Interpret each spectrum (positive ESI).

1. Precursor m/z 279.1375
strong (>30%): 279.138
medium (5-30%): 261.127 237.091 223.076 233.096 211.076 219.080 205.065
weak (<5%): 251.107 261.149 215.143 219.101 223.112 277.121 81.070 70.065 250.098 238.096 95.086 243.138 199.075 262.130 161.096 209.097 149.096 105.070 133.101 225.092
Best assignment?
The ion is C19H19O2+. Eluted at 202 s.
Fragment ions: 279.138 C19H19O2+ (precursor); 261.127 C19H17O+ (loss of H2O); 251.107 C17H15O2+ (loss of C2H4); 237.091 C16H13O2+ (loss of C3H6); 233.096 C17H13O+ (loss of C2H6O); 225.092 C15H13O2+ (loss of C4H6); 223.112 C16H15O+ (loss of C3H4O); 223.076 C15H11O2+ (loss of C4H8); 219.080 C16H11O+ (loss of C3H8O); 211.076 C14H11O2+ (loss of C5H8); 209.097 C15H13O+ (loss of C4H6O); 205.065 C15H9O+ (loss of C4H10O); 199.075 C13H11O2+ (loss of C6H8); 161.096 C11H13O+ (loss of C8H6O); 149.096 C10H13O+ (loss of C9H6O); 133.101 C10H13+ (loss of C9H6O2); 105.070 C8H9+ (loss of C11H10O2); 95.086 C7H11+ (loss of C12H8O2); 81.070 C6H9+ (loss of C13H10O2)

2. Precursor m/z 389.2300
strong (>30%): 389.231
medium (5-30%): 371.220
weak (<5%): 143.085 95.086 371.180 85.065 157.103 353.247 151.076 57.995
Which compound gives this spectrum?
Likely formula C21H34O5 ([M+Na]+, ion C21H34NaO5+). Eluted at 204 s.
Possible structures for C21H34O5 [M+Na]+ (probability): 30% Arbaprostil, CCCCCC(C)(O)C=CC1C(O)CC(=O)C1CC=CCCCC(=O)O; 6% Cortolone, CC12CCC(O)CC1CCC1C2C(=O)CC2(C)C1CCC2(O)C(O)CO; 64% other
Fragment ions: 389.231 C21H34NaO5+ (precursor); 371.220 C21H32NaO4+ (loss of H2O); 151.076 C9H11O2+; 143.085 C11H11+; 95.086 C7H11+; 85.065 C5H9O+

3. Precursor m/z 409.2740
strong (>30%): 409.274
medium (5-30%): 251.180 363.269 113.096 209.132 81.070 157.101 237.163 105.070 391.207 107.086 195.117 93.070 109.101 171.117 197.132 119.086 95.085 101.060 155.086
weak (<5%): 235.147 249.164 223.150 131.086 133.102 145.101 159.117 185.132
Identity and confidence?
The ion is C27H37O3+. Eluted at 208 s.
Fragment ions: 409.274 C27H37O3+ (precursor); 363.269 C26H35O+ (loss of CH2O2); 251.180 C19H23+ (loss of C8H14O3); 249.164 C19H21+ (loss of C8H16O3); 237.163 C18H21+ (loss of C9H16O3); 209.132 C16H17+; 197.132 C15H17+; 195.117 C15H15+; 185.132 C14H17+; 171.117 C13H15+; 159.117 C12H15+; 157.101 C12H13+; 155.086 C12H11+; 145.101 C11H13+; 133.102 C10H13+; 131.086 C10H11+; 119.086 C9H11+; 113.096 C7H13O+; 109.101 C8H13+; 107.086 C8H11+; 105.070 C8H9+; 101.060 C5H9O2+; 95.085 C7H11+; 93.070 C7H9+; 81.070 C6H9+

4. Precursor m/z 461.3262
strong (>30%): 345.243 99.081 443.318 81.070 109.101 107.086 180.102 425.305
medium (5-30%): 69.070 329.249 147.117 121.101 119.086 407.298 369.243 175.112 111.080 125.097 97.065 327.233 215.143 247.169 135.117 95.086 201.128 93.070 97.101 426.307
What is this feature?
The ion is C28H45O5+. Likely class: Steroids and steroid derivatives. Eluted at 210 s.
Fragment ions: 425.305 C28H41O3+ (loss of 2 H2O); 345.243 C22H33O3+ (loss of C6H12O2); 329.249 C22H33O2+ (loss of C6H12O3); 327.233 C22H31O2+ (loss of C6H14O3); 247.169 C16H23O2+; 215.143 C15H19O+; 201.128 C14H17O+; 175.112 C12H15O+; 147.117 C11H15+; 135.117 C10H15+; 125.097 C8H13O+; 121.101 C9H13+; 119.086 C9H11+; 111.080 C7H11O+; 109.101 C8H13+; 107.086 C8H11+; 99.081 C6H11O+; 97.101 C7H13+; 97.065 C6H9O+; 95.086 C7H11+; 93.070 C7H9+; 81.070 C6H9+; 69.070 C5H9+

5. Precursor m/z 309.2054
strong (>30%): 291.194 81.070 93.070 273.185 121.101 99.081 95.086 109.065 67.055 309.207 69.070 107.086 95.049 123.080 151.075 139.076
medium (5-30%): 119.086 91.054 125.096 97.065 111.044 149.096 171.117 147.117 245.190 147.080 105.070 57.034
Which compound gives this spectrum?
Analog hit: FA 18:2;O3 | [M+H-2H2O]+ | delta +15.9949 | +O. Ion formula C18H29O4+. Probably an extra oxygen (hydroxylated or oxidized form); the site is not known. The scaffold is a hypothesis. Eluted at 215 s.
Fragment ions: 309.207 C18H29O4+ (precursor); 291.194 C18H27O3+ (loss of H2O); 273.185 C18H25O2+ (loss of 2 H2O); 245.190 C17H25O+ (loss of CH2O2 + H2O); 151.075 C9H11O2+ (loss of C9H18O2); 149.096 C10H13O+ (loss of C8H16O3); 147.117 C11H15+ (loss of C7H14O4); 147.080 C10H11O+ (loss of C8H18O3); 139.076 C8H11O2+ (loss of C10H18O2); 125.096 C8H13O+ (loss of C10H16O3); 123.080 C8H11O+ (loss of C10H18O3); 121.101 C9H13+ (loss of C9H16O4); 119.086 C9H11+ (loss of C9H18O4); 111.044 C6H7O2+ (loss of C12H22O2); 109.065 C7H9O+; 107.086 C8H11+; 105.070 C8H9+; 99.081 C6H11O+; 97.065 C6H9O+; 95.086 C7H11+; 95.049 C6H7O+; 93.070 C7H9+; 91.054 C7H7+; 81.070 C6H9+; 69.070 C5H9+; 67.055 C5H7+

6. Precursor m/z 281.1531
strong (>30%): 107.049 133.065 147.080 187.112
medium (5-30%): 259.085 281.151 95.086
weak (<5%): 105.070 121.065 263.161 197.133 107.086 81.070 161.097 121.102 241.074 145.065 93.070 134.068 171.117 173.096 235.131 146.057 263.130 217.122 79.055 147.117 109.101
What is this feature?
The ion is C19H21O2+. Eluted at 222 s.
Fragment ions: 281.151 C19H21O2+ (precursor); 197.133 C15H17+ (loss of C4H4O2); 187.112 C13H15O+ (loss of C6H6O); 161.097 C11H13O+ (loss of C8H8O); 147.080 C10H11O+ (loss of C9H10O); 145.065 C10H9O+ (loss of C9H12O); 133.065 C9H9O+ (loss of C10H12O); 121.102 C9H13+ (loss of C10H8O2); 121.065 C8H9O+ (loss of C11H12O); 107.086 C8H11+ (loss of C11H10O2); 107.049 C7H7O+ (loss of C12H14O); 105.070 C8H9+ (loss of C11H12O2); 95.086 C7H11+ (loss of C12H10O2); 81.070 C6H9+

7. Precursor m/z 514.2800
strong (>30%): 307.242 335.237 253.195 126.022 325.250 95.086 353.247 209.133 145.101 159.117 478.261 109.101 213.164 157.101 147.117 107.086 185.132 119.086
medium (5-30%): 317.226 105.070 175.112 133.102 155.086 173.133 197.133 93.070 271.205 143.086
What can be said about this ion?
Likely formula C26H43NO7S ([M+H]+, ion C26H44NO7S+). Likely class: Steroids and steroid derivatives. Eluted at 229 s.
Possible structures for C26H43NO7S [M+H]+ (probability): 20% CC(=CCC(=O)NCCS(=O)(=O)O)C1CCC2C3C(O)C(O)C4CC(O)CCC4(C)C3CCC12C (in silico); 3% CC(C=CC(=O)NCCS(=O)(=O)O)C1CCC2C3C(O)CC4CC(O)CCC4(C)C3CC(O)C12C (in silico); 77% other
Fragment ions: 478.261 C26H40NO5S+ (loss of 2 H2O); 353.247 C24H33O2+ (loss of C2H11NO5S); 335.237 C24H31O+ (loss of C2H13NO6S); 317.226 C24H29+ (loss of C2H15NO7S); 307.242 C23H31+; 271.205 C19H27O+; 253.195 C19H25+; 213.164 C16H21+; 209.133 C16H17+; 197.133 C15H17+; 185.132 C14H17+; 175.112 C12H15O+; 173.133 C13H17+; 159.117 C12H15+; 157.101 C12H13+; 155.086 C12H11+; 147.117 C11H15+; 145.101 C11H13+; 143.086 C11H11+; 133.102 C10H13+; 126.022 C2H8NO3S+; 119.086 C9H11+; 109.101 C8H13+; 107.086 C8H11+; 105.070 C8H9+; 95.086 C7H11+; 93.070 C7H9+

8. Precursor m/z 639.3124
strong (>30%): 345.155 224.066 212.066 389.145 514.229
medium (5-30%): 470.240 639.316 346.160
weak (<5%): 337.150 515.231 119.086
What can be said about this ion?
Not annotated. Eluted at 232 s.

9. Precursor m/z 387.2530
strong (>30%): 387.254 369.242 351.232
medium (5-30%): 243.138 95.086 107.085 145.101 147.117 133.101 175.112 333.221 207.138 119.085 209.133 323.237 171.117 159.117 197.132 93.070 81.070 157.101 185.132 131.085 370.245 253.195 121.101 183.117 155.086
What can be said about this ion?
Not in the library, but it fragments like Digitoxigenin (CC12CCC(O)CC1CCC1C2CCC2(C)C(C3=CC(=O)OC3)CCC12O) offset by +12.0000 = +C. That gives C24H34O4 ([M+H]+). The scaffold is a hypothesis. Eluted at 239 s.
Fragment ions: 387.254 C24H35O4+ (precursor); 369.242 C24H33O3+ (loss of H2O); 351.232 C24H31O2+ (loss of 2 H2O); 333.221 C24H29O+ (loss of 3 H2O); 243.138 C16H19O2+ (loss of C8H16O2); 209.133 C16H17+ (loss of C8H18O4); 197.132 C15H17+ (loss of C9H18O4); 185.132 C14H17+; 183.117 C14H15+; 171.117 C13H15+; 159.117 C12H15+; 157.101 C12H13+; 155.086 C12H11+; 147.117 C11H15+; 145.101 C11H13+; 133.101 C10H13+; 131.085 C10H11+; 121.101 C9H13+; 119.085 C9H11+; 107.085 C8H11+; 95.086 C7H11+; 93.070 C7H9+; 81.070 C6H9+

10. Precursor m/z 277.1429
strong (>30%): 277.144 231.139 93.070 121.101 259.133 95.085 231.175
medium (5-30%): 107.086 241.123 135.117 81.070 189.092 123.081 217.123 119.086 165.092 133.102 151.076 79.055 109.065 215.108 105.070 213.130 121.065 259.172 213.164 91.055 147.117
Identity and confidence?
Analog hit: 7alpha-Hydroxydehydrocostus lactone | C=C1CCC2(O)C(=C)C(=O)OC2C2C(=C)CCC12 | [M+H]+ | delta +30.0106 | +CH2O. So [M+H]+ of C16H20O4. The scaffold is a hypothesis. Eluted at 242 s.
Fragment ions: 277.144 C16H21O4+ (precursor); 259.133 C16H19O3+ (loss of H2O); 241.123 C16H17O2+ (loss of 2 H2O); 231.139 C15H19O2+ (loss of CH2O2); 217.123 C14H17O2+ (loss of C2H4O2); 189.092 C12H13O2+ (loss of C4H8O2); 165.092 C10H13O2+ (loss of C6H8O2); 151.076 C9H11O2+ (loss of C7H10O2); 147.117 C11H15+ (loss of C5H6O4); 135.117 C10H15+ (loss of C6H6O4); 133.102 C10H13+ (loss of C6H8O4); 123.081 C8H11O+ (loss of C8H10O3); 121.101 C9H13+ (loss of C7H8O4); 121.065 C8H9O+ (loss of C8H12O3); 119.086 C9H11+ (loss of C7H10O4); 109.065 C7H9O+ (loss of C9H12O3); 107.086 C8H11+ (loss of C8H10O4); 105.070 C8H9+ (loss of C8H12O4); 95.085 C7H11+ (loss of C9H10O4); 93.070 C7H9+ (loss of C9H12O4); 91.055 C7H7+ (loss of C9H14O4); 81.070 C6H9+ (loss of C10H12O4); 79.055 C6H7+ (loss of C10H14O4)

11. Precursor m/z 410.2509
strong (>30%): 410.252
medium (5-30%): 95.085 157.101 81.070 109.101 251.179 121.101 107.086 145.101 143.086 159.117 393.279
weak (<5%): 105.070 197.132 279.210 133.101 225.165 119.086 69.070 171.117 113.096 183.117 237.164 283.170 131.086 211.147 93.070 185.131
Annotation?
Level 4: C22H32O6 | [M+NH4]+. Eluted at 249 s.
Fragment ions: 410.252 C22H36NO6+ (precursor); 283.170 C19H23O2+ (loss of C3H13NO4); 279.210 C21H27+ (loss of CH9NO6); 251.179 C19H23+ (loss of C3H13NO6); 225.165 C17H21+ (loss of C5H15NO6); 211.147 C16H19+ (loss of C6H17NO6); 197.132 C15H17+; 183.117 C14H15+; 171.117 C13H15+; 159.117 C12H15+; 157.101 C12H13+; 145.101 C11H13+; 143.086 C11H11+; 133.101 C10H13+; 131.086 C10H11+; 121.101 C9H13+; 119.086 C9H11+; 113.096 C7H13O+; 109.101 C8H13+; 107.086 C8H11+; 105.070 C8H9+; 95.085 C7H11+; 93.070 C7H9+; 81.070 C6H9+; 69.070 C5H9+

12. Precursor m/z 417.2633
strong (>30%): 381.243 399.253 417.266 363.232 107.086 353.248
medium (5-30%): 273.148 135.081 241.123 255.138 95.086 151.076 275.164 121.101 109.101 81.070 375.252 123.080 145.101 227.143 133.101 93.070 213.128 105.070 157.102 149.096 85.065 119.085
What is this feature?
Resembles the [M+H-H2O]+ spectrum of Gitoxigenin (CC12CCC(O)CC1CCC1C2CCC2(C)C(C3=CC(=O)OC3)C(O)CC12O, m/z 373.2373); the precursor differs by +C2H4O. That gives C25H37O5+. The formula is firmer than the structure. Eluted at 252 s.
Fragment ions: 417.266 C25H37O5+ (precursor); 399.253 C25H35O4+ (loss of H2O); 381.243 C25H33O3+ (loss of 2 H2O); 363.232 C25H31O2+ (loss of 3 H2O); 353.248 C24H33O2+ (loss of CH2O2 + H2O); 227.143 C16H19O+ (loss of C9H18O4); 213.128 C15H17O+; 157.102 C12H13+; 149.096 C10H13O+; 145.101 C11H13+; 135.081 C9H11O+; 133.101 C10H13+; 123.080 C8H11O+; 121.101 C9H13+; 119.085 C9H11+; 109.101 C8H13+; 107.086 C8H11+; 105.070 C8H9+; 95.086 C7H11+; 93.070 C7H9+; 81.070 C6H9+

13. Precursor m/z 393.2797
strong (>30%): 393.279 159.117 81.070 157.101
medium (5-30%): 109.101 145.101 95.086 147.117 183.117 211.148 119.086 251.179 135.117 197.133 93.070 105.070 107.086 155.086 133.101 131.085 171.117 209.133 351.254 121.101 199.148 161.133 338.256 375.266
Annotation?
The ion is C27H37O2+. Eluted at 261 s.
Fragment ions: 393.279 C27H37O2+ (precursor); 251.179 C19H23+ (loss of C8H14O2); 211.148 C16H19+ (loss of C11H18O2); 209.133 C16H17+ (loss of C11H20O2); 199.148 C15H19+ (loss of C12H18O2); 197.133 C15H17+ (loss of C12H20O2); 183.117 C14H15+; 171.117 C13H15+; 161.133 C12H17+; 159.117 C12H15+; 157.101 C12H13+; 155.086 C12H11+; 147.117 C11H15+; 145.101 C11H13+; 135.117 C10H15+; 133.101 C10H13+; 131.085 C10H11+; 121.101 C9H13+; 119.086 C9H11+; 109.101 C8H13+; 107.086 C8H11+; 105.070 C8H9+; 95.086 C7H11+; 93.070 C7H9+; 81.070 C6H9+

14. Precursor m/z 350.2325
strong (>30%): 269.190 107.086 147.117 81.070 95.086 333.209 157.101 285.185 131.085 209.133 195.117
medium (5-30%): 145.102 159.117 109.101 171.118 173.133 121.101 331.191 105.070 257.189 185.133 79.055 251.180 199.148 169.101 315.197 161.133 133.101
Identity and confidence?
Likely formula C20H28O4 ([M+NH4]+, ion C20H32NO4+). Eluted at 263 s.
Possible structures for C20H28O4 [M+NH4]+ (probability): 8% CC(C)(O)c1ccc2c(c1)C(O)CC1C(C)(C(=O)O)CCCC21C; 4% 7beta,12alpha-Dihydroxykaurenolide, C=C1CC23CC1C(O)CC2C1(C)CCCC2(C)C(=O)OC(C21)C3O; 88% other
Fragment ions: 315.197 C20H27O3+ (loss of H2O + NH3); 285.185 C19H25O2+ (loss of CH7NO2); 269.190 C19H25O+ (loss of CH7NO3); 257.189 C18H25O+ (loss of C2H7NO3); 251.180 C19H23+ (loss of CH9NO4); 199.148 C15H19+ (loss of C5H13NO4); 185.133 C14H17+ (loss of C6H15NO4); 173.133 C13H17+ (loss of C7H15NO4); 171.118 C13H15+ (loss of C7H17NO4); 169.101 C13H13+ (loss of C7H19NO4); 161.133 C12H17+ (loss of C8H15NO4); 159.117 C12H15+ (loss of C8H17NO4); 157.101 C12H13+ (loss of C8H19NO4); 147.117 C11H15+; 145.102 C11H13+; 133.101 C10H13+; 131.085 C10H11+; 121.101 C9H13+; 109.101 C8H13+; 107.086 C8H11+; 105.070 C8H9+; 95.086 C7H11+; 81.070 C6H9+; 79.055 C6H7+

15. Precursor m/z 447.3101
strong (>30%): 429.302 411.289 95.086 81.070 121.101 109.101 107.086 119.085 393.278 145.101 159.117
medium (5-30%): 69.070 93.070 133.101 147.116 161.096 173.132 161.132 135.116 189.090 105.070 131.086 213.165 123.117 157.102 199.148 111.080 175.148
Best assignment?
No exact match. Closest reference: cholic acid, CC(CCC(=O)O)C1CCC2C3C(O)CC4CC(O)CCC4(C)C3CC(O)C12C ([M+H-H2O]+ 391.2843), shifted by +56.0262 (+C3H4O). That gives C27H43O5+. Treat the relationship as a lead only. Eluted at 270 s.
Fragment ions: 429.302 C27H41O4+ (loss of H2O); 411.289 C27H39O3+ (loss of 2 H2O); 393.278 C27H37O2+ (loss of 3 H2O); 213.165 C16H21+; 199.148 C15H19+; 175.148 C13H19+; 173.132 C13H17+; 161.132 C12H17+; 161.096 C11H13O+; 159.117 C12H15+; 157.102 C12H13+; 147.116 C11H15+; 145.101 C11H13+; 135.116 C10H15+; 133.101 C10H13+; 131.086 C10H11+; 121.101 C9H13+; 119.085 C9H11+; 111.080 C7H11O+; 109.101 C8H13+; 107.086 C8H11+; 105.070 C8H9+; 95.086 C7H11+; 93.070 C7H9+; 81.070 C6H9+; 69.070 C5H9+

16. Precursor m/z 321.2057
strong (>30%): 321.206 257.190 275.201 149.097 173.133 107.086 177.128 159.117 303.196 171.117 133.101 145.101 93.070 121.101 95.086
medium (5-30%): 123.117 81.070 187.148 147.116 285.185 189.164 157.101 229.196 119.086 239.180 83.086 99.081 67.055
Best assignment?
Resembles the [M+H-H2O]+ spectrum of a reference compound (C=C1CCC2C(C)(C(=O)O)CCCC2(C)C1CCC(=CCO)CO, m/z 319.2268); the precursor differs by +O -CH2. That gives C19H29O4+. The scaffold is a hypothesis. Eluted at 272 s.
Fragment ions: 321.206 C19H29O4+ (precursor); 303.196 C19H27O3+ (loss of H2O); 285.185 C19H25O2+ (loss of 2 H2O); 275.201 C18H27O2+ (loss of CH2O2); 257.190 C18H25O+ (loss of CH2O2 + H2O); 229.196 C17H25+ (loss of C2H4O4); 187.148 C14H19+ (loss of C5H10O4); 177.128 C12H17O+ (loss of C7H12O3); 173.133 C13H17+ (loss of C6H12O4); 171.117 C13H15+ (loss of C6H14O4); 159.117 C12H15+ (loss of C7H14O4); 157.101 C12H13+ (loss of C7H16O4); 149.097 C10H13O+ (loss of C9H16O3); 147.116 C11H15+ (loss of C8H14O4); 145.101 C11H13+ (loss of C8H16O4); 133.101 C10H13+ (loss of C9H16O4); 123.117 C9H15+ (loss of C10H14O4); 121.101 C9H13+; 119.086 C9H11+; 107.086 C8H11+; 95.086 C7H11+; 93.070 C7H9+; 81.070 C6H9+

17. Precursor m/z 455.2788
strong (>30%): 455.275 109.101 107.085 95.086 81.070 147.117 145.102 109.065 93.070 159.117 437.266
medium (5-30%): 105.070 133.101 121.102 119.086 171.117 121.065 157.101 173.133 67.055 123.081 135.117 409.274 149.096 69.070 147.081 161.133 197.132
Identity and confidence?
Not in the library, but it fragments like 5-[5-(acetyloxymethyl)-1,2,4a-trimethyl-7-oxo-3,4,8,8a-tetrahydro-2H-naphthalen-1-yl]-3-methylpentanoic acid (CC(=O)OCC1=CC(=O)CC2C1(C)CCC(C)C2(C)CCC(C)CC(=O)O) offset by +76.0313 = +C6H4. That gives C28H38O5 ([M+H]+). The scaffold is a hypothesis. Eluted at 273 s.
Fragment ions: 455.275 C28H39O5+ (precursor); 197.132 C15H17+; 173.133 C13H17+; 171.117 C13H15+; 161.133 C12H17+; 159.117 C12H15+; 157.101 C12H13+; 149.096 C10H13O+; 147.117 C11H15+; 147.081 C10H11O+; 145.102 C11H13+; 135.117 C10H15+; 133.101 C10H13+; 123.081 C8H11O+; 121.102 C9H13+; 121.065 C8H9O+; 119.086 C9H11+; 109.101 C8H13+; 109.065 C7H9O+; 107.085 C8H11+; 105.070 C8H9+; 95.086 C7H11+; 93.070 C7H9+; 81.070 C6H9+; 69.070 C5H9+; 67.055 C5H7+

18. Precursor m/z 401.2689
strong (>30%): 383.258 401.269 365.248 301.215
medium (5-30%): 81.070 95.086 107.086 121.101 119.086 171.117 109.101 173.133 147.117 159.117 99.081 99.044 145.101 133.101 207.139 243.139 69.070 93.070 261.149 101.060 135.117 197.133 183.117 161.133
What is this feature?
Level 3: related to the [M+H-2H2O]+ ion of Muricholic acid, CC(CCC(=O)O)C1CCC2C3C(O)C(O)C4CC(O)CCC4(C)C3CCC12C, with +CO (+27.9949 Da). That gives C25H37O4+. The scaffold is a hypothesis. Eluted at 282 s.
Fragment ions: 401.269 C25H37O4+ (precursor); 383.258 C25H35O3+ (loss of H2O); 365.248 C25H33O2+ (loss of 2 H2O); 207.139 C13H19O2+ (loss of C12H18O2); 173.133 C13H17+; 161.133 C12H17+; 159.117 C12H15+; 147.117 C11H15+; 145.101 C11H13+; 135.117 C10H15+; 133.101 C10H13+; 121.101 C9H13+; 119.086 C9H11+; 109.101 C8H13+; 107.086 C8H11+; 101.060 C5H9O2+; 99.044 C5H7O2+; 95.086 C7H11+; 93.070 C7H9+; 81.070 C6H9+

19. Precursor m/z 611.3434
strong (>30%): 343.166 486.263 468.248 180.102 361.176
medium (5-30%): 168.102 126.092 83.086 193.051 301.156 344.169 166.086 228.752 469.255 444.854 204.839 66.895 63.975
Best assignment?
Likely formula C33H46N4O7 ([M+H]+, ion C33H47N4O7+). Likely class: Tetrapyrroles and derivatives. Eluted at 282 s.
Fragment ions: 468.248 C26H34N3O5+ (loss of C7H13NO2); 361.176 C19H25N2O5+; 343.166 C19H23N2O4+; 301.156 C17H21N2O3+; 180.102 C10H14NO2+; 168.102 C9H14NO2+; 166.086 C9H12NO2+; 126.092 C7H12NO+; 83.086 C6H11+

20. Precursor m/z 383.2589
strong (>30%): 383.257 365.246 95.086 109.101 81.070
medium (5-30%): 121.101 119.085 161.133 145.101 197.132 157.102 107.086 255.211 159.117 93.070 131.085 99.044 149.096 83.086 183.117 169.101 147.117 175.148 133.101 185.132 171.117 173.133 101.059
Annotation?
Best ion formula, uncertain: C25H35O3+. Co-elutes with scan 18, which gives this ion as a fragment: possibly formed in the source. Eluted at 282 s.
Fragment ions: 383.257 C25H35O3+ (precursor); 365.246 C25H33O2+ (loss of H2O); 255.211 C19H27+ (loss of C6H8O3); 197.132 C15H17+ (loss of C10H18O3); 185.132 C14H17+ (loss of C11H18O3); 183.117 C14H15+; 175.148 C13H19+; 173.133 C13H17+; 171.117 C13H15+; 169.101 C13H13+; 161.133 C12H17+; 159.117 C12H15+; 157.102 C12H13+; 149.096 C10H13O+; 147.117 C11H15+; 145.101 C11H13+; 133.101 C10H13+; 131.085 C10H11+; 121.101 C9H13+; 119.085 C9H11+; 109.101 C8H13+; 107.086 C8H11+; 101.059 C5H9O2+; 99.044 C5H7O2+; 95.086 C7H11+; 93.070 C7H9+; 83.086 C6H11+; 81.070 C6H9+

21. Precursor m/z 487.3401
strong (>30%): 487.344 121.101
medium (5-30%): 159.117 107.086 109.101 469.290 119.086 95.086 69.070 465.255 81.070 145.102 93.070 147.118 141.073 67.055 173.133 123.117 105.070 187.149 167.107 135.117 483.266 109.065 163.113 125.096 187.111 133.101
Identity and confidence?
The ion is C30H47O5+. Eluted at 282 s.
Fragment ions: 487.344 C30H47O5+ (precursor); 187.149 C14H19+; 173.133 C13H17+; 167.107 C10H15O2+; 163.113 C11H15O+; 159.117 C12H15+; 147.118 C11H15+; 145.102 C11H13+; 135.117 C10H15+; 133.101 C10H13+; 125.096 C8H13O+; 123.117 C9H15+; 121.101 C9H13+; 119.086 C9H11+; 109.101 C8H13+; 109.065 C7H9O+; 107.086 C8H11+; 105.070 C8H9+; 95.086 C7H11+; 93.070 C7H9+; 81.070 C6H9+; 69.070 C5H9+; 67.055 C5H7+

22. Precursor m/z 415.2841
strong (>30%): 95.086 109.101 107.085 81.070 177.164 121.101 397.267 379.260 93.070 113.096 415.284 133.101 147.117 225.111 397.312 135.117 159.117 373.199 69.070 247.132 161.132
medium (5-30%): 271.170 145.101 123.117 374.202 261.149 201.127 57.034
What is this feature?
The ion is C26H39O4+. Eluted at 283 s.
Fragment ions: 415.284 C26H39O4+ (precursor); 271.170 C18H23O2+ (loss of C8H16O2); 261.149 C16H21O3+ (loss of C10H18O); 247.132 C15H19O3+ (loss of C11H20O); 225.111 C12H17O4+ (loss of C14H22); 201.127 C14H17O+; 177.164 C13H21+; 161.132 C12H17+; 159.117 C12H15+; 147.117 C11H15+; 145.101 C11H13+; 135.117 C10H15+; 133.101 C10H13+; 123.117 C9H15+; 121.101 C9H13+; 113.096 C7H13O+; 109.101 C8H13+; 107.085 C8H11+; 95.086 C7H11+; 93.070 C7H9+; 81.070 C6H9+; 69.070 C5H9+; 57.034 C3H5O+

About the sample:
Source: Rattus norvegicus
Acquired on: Q Exactive
Preparation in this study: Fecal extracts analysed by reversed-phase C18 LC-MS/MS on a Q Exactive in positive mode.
Treatment: prebiotic diet
Setting: chronic disruption of rhythms
Material: feces
Study: ONR Primary - Rat - fecal
